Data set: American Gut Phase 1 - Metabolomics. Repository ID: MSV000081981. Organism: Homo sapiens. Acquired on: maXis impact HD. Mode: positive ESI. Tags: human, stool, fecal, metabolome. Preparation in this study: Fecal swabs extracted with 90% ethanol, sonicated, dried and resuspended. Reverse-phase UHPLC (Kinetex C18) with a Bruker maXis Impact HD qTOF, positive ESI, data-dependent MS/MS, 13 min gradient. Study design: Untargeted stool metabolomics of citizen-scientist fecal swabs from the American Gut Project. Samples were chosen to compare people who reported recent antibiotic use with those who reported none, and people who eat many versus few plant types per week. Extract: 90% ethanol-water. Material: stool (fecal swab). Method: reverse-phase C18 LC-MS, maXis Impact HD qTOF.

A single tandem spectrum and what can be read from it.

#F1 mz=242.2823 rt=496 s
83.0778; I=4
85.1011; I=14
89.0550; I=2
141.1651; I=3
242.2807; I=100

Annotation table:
F1 (242.2823): Composition C16H36N+; not identified further.
Peaks:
  85.1011: C6H13+ loss of C10H23N
  242.2807: precursor
